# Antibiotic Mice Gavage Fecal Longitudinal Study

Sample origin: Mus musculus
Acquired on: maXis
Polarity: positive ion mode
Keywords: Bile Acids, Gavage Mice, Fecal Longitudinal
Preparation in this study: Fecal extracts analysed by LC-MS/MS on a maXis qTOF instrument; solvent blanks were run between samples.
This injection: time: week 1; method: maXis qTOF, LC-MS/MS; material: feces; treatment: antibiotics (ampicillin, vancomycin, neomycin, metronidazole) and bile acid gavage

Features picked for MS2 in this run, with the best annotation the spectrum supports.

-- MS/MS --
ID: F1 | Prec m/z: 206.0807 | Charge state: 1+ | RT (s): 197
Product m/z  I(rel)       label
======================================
193.0359     32
171.0770     28
170.0600     84           C11H8NO+
167.0424     28
161.0791     29
149.0205     32
147.0432     58
144.0832     71
143.0732     158          C10H9N+•
143.0533     34
142.0625     131
141.0555     41
136.0783     31
133.0650     35
132.0748     30
132.0511     38
131.0708     51
130.0644     1000         C9H8N+
128.0505     55
118.0640     242          C8H8N+
117.0582     120
116.0508     125
115.0540     186          C9H7+
114.0337     28
108.0229     28
103.0522     54
94.0395      36
91.0557      158
-> Formula C11H11NO3, ion [M+H]+. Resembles Indolelactic acid (O=C(O)C(O)Cc1c[nH]c2ccccc12) but not peak for peak; possibly an isomer.

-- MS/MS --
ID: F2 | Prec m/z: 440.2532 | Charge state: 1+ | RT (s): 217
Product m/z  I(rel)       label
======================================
304.2005     71           C17H26N3O2+
300.1167     68
294.2176     184          C16H28N3O2+
292.1986     135
277.1908     125          C16H25N2O2+
275.1841     70
265.0928     106
206.1142     1000         C7H16N3O4+
205.1332     138          C12H17N2O+
204.1026     121          C12H14NO2+
203.1158     64
199.1440     80           C10H19N2O2+
197.1294     190          C10H17N2O2+
184.0732     125          C9H12O4+•
183.1520     67
181.1179     81           C6H17N2O4+
177.0561     133          C13H7N+•
175.1216     101
168.1366     63
149.0600     90           C9H9O2+
148.0489     192
147.0437     895          C9H7O2+
128.0693     75
124.9998     84
120.0819     66
119.0494     136          C8H7O+
116.0686     139
112.1186     64
-> Likely formula C25H33N3O4 ([M+H]+, ion C25H34N3O4+).
Possible structures for C25H33N3O4 [M+H]+ (probability): O=C(C=Cc1ccc(O)cc1)NCCCCNCCCNC(=O)CCc1ccc(O)cc1 (in silico) (0.19); other (0.81)

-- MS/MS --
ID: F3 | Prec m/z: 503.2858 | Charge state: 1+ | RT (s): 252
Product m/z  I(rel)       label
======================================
372.1833     34
277.1372     31
263.1404     104          C17H17N3+•
258.1196     25
248.1391     127          C13H18N3O2+
247.1854     36
242.1610     29
241.1520     268
231.1123     86           C13H15N2O2+
230.1264     50
214.1607     132
213.1591     1000         C11H21N2O2+
203.1197     32
197.1260     56
187.1450     24
186.0928     39
177.0494     36
170.1365     39
169.1328     319          C9H17N2O+
135.1012     25
134.0979     161
130.0913     22
126.1286     23
120.0811     325          C8H10N+
116.0708     245          C5H10NO2+
112.1132     120
100.0763     74           C5H10NO+
86.0980      45
-> Likely formula C26H38N4O6 ([M+H]+, ion C26H39N4O6+).

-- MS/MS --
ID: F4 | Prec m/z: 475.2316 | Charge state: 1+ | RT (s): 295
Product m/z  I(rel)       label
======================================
300.2034     88
299.1992     415          C20H27O2+
284.1741     25
253.1938     98           C19H25+
197.1332     38
195.1156     22
184.1210     36
183.1163     249          C14H15+
172.1190     149
171.1160     1000         C13H15+
169.1004     39
159.1151     24
157.0992     83
155.0835     27
147.1157     51           C11H15+
146.1015     41
145.1004     383          C11H13+
144.0912     26
143.0841     60
132.0904     21
131.0862     80           C10H11+
121.1012     32
113.0257     24
109.1020     29
85.0294      24
-> Likely formula C26H34O8 ([M+H]+, ion C26H35O8+).

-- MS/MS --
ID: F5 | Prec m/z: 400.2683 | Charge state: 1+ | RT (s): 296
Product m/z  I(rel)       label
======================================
400.2662     122          precursor
227.1057     1000
221.1528     156          C14H21O2+
212.0811     148
209.0958     74           C15H13O+
203.1421     163          C14H19O+
195.0784     64
194.0716     98
193.1583     57           C13H21O+
185.1311     189          C14H17+
178.0774     48
175.1474     215          C13H19+
167.0861     106          C13H11+
161.1337     61
149.0591     189          C9H9O2+
144.1017     178          C7H14NO2+
143.0855     99           C11H11+
137.0979     120
133.1005     62           C10H13+
129.0712     72
121.0643     109          C8H9O+
119.0855     164          C9H11+
117.0699     172          C9H9+
109.1008     83           C8H13+
105.0707     91           C8H9+
95.0857      118          C7H11+
91.0549      155          C7H7+
85.0293      431          C4H5O2+
-> acylcarnitine; CAR 14:2;O2; C21H37NO6; [M+H]+. Only the carbons, unsaturation and extra oxygens of the chain are known.

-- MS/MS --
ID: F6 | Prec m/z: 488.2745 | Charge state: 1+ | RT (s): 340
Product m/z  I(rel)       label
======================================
287.1262     23
260.1317     24
233.1386     39
232.1333     212          C14H18NO2+
229.1560     21
205.1288     21
204.1396     36
145.0477     21
145.0260     28
117.0727     57
116.0713     1000         C5H10NO2+
114.0377     20
106.0650     28
91.0563      27
86.0977      467
-> The ion is C26H38N3O6+.

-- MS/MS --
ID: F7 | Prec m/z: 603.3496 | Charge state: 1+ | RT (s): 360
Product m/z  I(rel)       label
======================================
327.1051     176          C15H19O8+
313.1902     38
291.0821     109
247.0943     38
219.1353     76
217.0829     105
213.1573     48
209.1930     40
205.1223     120          C13H17O2+
203.1771     53
191.1072     314          C12H15O2+
187.1399     39
177.0915     119          C11H13O2+
175.0753     127          C11H11O2+
165.0943     48
163.1484     52           C12H19+
163.1076     43
153.1284     41
152.0823     44
151.0751     1000         C9H11O2+
149.1327     68           C11H17+
141.0177     61           C6H5O4+
135.1167     65           C10H15+
119.0855     44           C9H11+
109.0996     69
107.0889     48
97.1028      49
95.0873      49
-> The ion is C34H51O9+.

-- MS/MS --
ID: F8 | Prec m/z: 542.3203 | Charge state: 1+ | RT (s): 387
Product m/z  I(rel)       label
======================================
542.3237     83           precursor
485.2625     31
484.2509     335
483.2462     1000         C23H41NaO7P+
439.2168     33
338.2793     55
337.2719     219
184.0716     188          C9H12O4+•
176.9917     34
146.9807     347          C2H5NaO4P+
105.1119     25
104.1075     506          C5H14NO+
-> The ion is C26H50NNaO7P+.
